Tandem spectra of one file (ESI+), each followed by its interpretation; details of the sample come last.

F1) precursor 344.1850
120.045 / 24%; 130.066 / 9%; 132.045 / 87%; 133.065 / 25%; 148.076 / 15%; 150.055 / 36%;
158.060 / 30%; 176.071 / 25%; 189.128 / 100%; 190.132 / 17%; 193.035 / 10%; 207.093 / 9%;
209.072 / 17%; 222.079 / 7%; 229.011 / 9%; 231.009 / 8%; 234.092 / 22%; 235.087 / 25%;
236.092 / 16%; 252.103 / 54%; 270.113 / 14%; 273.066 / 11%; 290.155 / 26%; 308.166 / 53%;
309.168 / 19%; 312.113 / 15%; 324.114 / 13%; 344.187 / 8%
Ion formula C20H26NO4+; adduct and structure open. Class: Benzene and substituted derivatives. (p = 1.00). tR 1351 s.
Assigned peaks: 344.187 C20H26NO4+ (precursor); 308.166 C20H22NO2+; 290.155 C20H20NO+; 270.113 C16H16NO3+; 236.092 C12H14NO4+; 189.128 C13H17O+; 176.071 C10H10NO2+; 158.060 C10H8NO+; 150.055 C8H8NO2+; 148.076 C9H10NO+; 133.065 C9H9O+; 132.045 C8H6NO+; 130.066 C9H8N+; 120.045 C7H6NO+

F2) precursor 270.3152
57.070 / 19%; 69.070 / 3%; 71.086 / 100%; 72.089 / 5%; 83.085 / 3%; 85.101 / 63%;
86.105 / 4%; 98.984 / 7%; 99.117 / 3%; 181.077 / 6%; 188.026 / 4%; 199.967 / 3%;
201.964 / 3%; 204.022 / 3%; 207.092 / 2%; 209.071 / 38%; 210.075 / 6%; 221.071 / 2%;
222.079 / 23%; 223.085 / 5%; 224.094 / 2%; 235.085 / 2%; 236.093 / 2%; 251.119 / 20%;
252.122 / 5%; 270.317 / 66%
Ion formula C18H40N+; adduct and structure open. Class: Organonitrogen compounds. (p = 1.00). tR 1395 s.
Assigned peaks: 270.317 C18H40N+ (precursor); 85.101 C6H13+; 71.086 C5H11+; 57.070 C4H9+

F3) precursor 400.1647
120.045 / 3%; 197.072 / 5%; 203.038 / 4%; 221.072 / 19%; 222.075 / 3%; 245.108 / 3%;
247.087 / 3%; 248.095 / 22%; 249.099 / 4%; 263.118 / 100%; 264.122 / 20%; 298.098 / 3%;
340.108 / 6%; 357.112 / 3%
C24H22N3O3+; most likely C24H21N3O3 as [M+H]+. No structure assigned. (p = 0.97). tR 1349 s.
Assigned peaks: 340.108 C21H14N3O2+; 263.118 C17H15N2O+; 248.095 C16H12N2O+•; 221.072 C14H9N2O+; 197.072 C12H9N2O+

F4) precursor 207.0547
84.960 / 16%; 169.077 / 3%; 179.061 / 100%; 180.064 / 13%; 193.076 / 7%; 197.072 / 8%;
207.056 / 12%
Ion formula C13H7N2O+; adduct and structure open. (p = 1.00). tR 1385 s.
Structure candidates for C13H8N2O2 [M+H-H2O]+, most likely first: 30% phenazine-1-carboxylic acid, O=C(O)c1cccc2nc3ccccc3nc12; 70% something else
Assigned peaks: 207.056 C13H7N2O+ (precursor); 179.061 C12H7N2+

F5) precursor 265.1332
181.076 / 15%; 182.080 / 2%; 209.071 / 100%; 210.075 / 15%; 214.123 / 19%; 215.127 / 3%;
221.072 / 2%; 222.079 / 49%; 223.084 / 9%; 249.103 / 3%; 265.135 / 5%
C17H17N2O+; most likely C17H16N2O as [M+H]+. No structure assigned. Class: Diazanaphthalenes. (p = 0.91). tR 1341 s.
Structure candidates for C17H16N2O [M+H]+, most likely first: 20% 4-(3-methylbut-2-enyl)phenazin-1-ol, CC(C)=CCc1ccc(O)c2nc3ccccc3nc12; 3% CC1(C)CCc2c(c3ccccc3c3nccnc23)O1; 77% something else
Assigned peaks: 265.135 C17H17N2O+ (precursor); 222.079 C14H10N2O+•; 209.071 C13H9N2O+; 181.076 C12H9N2+

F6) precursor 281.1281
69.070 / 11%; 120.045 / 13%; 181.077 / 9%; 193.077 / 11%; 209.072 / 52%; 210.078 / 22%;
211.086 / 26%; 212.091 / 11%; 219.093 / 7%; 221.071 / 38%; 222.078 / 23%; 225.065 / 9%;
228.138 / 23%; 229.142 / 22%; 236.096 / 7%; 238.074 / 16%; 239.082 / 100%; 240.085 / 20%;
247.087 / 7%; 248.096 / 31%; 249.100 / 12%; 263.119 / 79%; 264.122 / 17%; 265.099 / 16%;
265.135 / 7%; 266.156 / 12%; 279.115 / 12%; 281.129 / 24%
C17H17N2O2+; most likely C17H16N2O2 as [M+H]+. No structure assigned. (p = 0.84). tR 1382 s.
Structure candidates for C17H16N2O2 [M+H]+, most likely first: 7% CC1(C)Oc2c(c3nccnc3c3ccccc23)CC1O; 5% 4-(3-methylbut-2-en-1-yl)phenazine-1,6-diol, CC(C)=CCc1ccc(O)c2nc3cccc(O)c3nc12; 88% something else
Assigned peaks: 281.129 C17H17N2O2+ (precursor); 265.099 C16H13N2O2+; 263.119 C17H15N2O+; 248.096 C16H12N2O+•; 247.087 C16H11N2O+; 239.082 C14H11N2O2+; 238.074 C14H10N2O2+•; 225.065 C13H9N2O2+; 222.078 C14H10N2O+•; 221.071 C14H9N2O+; 219.093 C15H11N2+; 211.086 C13H11N2O+; 209.072 C13H9N2O+; 193.077 C13H9N2+; 181.077 C12H9N2+; 120.045 C7H6NO+; 69.070 C5H9+

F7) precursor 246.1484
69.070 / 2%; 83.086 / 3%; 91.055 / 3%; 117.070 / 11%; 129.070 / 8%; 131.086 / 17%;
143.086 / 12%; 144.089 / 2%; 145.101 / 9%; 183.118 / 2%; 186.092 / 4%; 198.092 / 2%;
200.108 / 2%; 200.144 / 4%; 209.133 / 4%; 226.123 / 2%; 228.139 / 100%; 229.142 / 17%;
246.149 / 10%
C15H20NO2+; most likely C15H19NO2 as [M+H]+. No structure assigned. (p = 0.84). tR 1353 s.
Assigned peaks: 246.149 C15H20NO2+ (precursor); 228.139 C15H18NO+; 200.144 C14H18N+; 186.092 C12H12NO+; 145.101 C11H13+; 143.086 C11H11+; 131.086 C10H11+; 129.070 C10H9+; 117.070 C9H9+

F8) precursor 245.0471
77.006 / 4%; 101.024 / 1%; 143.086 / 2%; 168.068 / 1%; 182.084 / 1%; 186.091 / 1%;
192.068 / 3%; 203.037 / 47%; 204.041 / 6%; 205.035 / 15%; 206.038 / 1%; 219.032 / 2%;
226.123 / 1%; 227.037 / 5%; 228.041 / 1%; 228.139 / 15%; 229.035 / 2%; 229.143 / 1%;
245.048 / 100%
C13H10ClN2O+; most likely C13H9ClN2O as [M+H]+. No structure assigned. (p = 1.00). tR 1377 s.
Structure candidates for C13H9ClN2O [M+H]+, most likely first: 5% CC(=O)c1nccc2c1[nH]c1ccc(Cl)cc12 (in silico); 4% 1-(7-chloro-9H-pyrido[3,4-b]indol-1-yl)ethanone, CC(=O)c1nccc2c1[nH]c1cc(Cl)ccc12; 3% CC(=O)c1nccc2c1[nH]c1c(Cl)cccc12 (in silico); 88% something else
Assigned peaks: 245.048 C13H10ClN2O+ (precursor); 227.037 C13H8ClN2+; 203.037 C11H8ClN2+

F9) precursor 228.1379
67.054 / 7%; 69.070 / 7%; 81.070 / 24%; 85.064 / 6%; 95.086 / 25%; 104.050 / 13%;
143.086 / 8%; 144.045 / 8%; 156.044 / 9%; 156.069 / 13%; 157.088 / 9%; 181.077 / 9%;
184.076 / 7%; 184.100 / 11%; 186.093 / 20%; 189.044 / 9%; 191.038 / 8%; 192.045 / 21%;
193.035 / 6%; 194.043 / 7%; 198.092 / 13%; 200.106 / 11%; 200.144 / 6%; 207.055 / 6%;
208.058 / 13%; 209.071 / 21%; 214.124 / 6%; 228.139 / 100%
Ion formula C15H18NO+; adduct and structure open. This ion alone may not settle the call. (p = 0.93). tR 1352 s.
Assigned peaks: 228.139 C15H18NO+ (precursor); 214.124 C14H16NO+; 200.144 C14H18N+; 200.106 C13H14NO+; 198.092 C13H12NO+; 186.093 C12H12NO+; 184.076 C12H10NO+; 157.088 C11H11N+•; 156.044 C10H6NO+; 144.045 C9H6NO+; 143.086 C11H11+; 104.050 C7H6N+; 95.086 C7H11+; 85.064 C5H9O+; 81.070 C6H9+; 69.070 C5H9+; 67.054 C5H7+

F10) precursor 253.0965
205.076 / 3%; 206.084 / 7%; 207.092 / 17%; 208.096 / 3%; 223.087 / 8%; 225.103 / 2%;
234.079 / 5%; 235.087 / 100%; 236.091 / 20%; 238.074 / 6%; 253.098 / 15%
C15H13N2O2+; most likely C15H12N2O2 as [M+H]+. No structure assigned. (p = 0.92). tR 1360 s.
Assigned peaks: 253.098 C15H13N2O2+ (precursor); 235.087 C15H11N2O+; 223.087 C14H11N2O+; 207.092 C14H11N2+

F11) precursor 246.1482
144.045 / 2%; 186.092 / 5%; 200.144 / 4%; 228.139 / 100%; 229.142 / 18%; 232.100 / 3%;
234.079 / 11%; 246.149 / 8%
C15H20NO2+; most likely C15H19NO2 as [M+H]+. No structure assigned. (p = 0.88). tR 1421 s.
Assigned peaks: 246.149 C15H20NO2+ (precursor); 228.139 C15H18NO+; 186.092 C12H12NO+

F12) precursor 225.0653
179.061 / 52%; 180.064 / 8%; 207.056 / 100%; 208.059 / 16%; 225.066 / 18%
Ion formula C13H9N2O2+; adduct and structure open. Class: Diazanaphthalenes. (p = 1.00). tR 1384 s.
Assigned peaks: 225.066 C13H9N2O2+ (precursor); 207.056 C13H7N2O+; 179.061 C12H7N2+

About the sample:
Sample origin: Pseudomonas aurantiaca
Mass spectrometer: maXis
Preparation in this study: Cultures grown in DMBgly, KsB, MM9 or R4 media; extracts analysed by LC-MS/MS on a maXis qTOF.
Strain: PB-St2
Title: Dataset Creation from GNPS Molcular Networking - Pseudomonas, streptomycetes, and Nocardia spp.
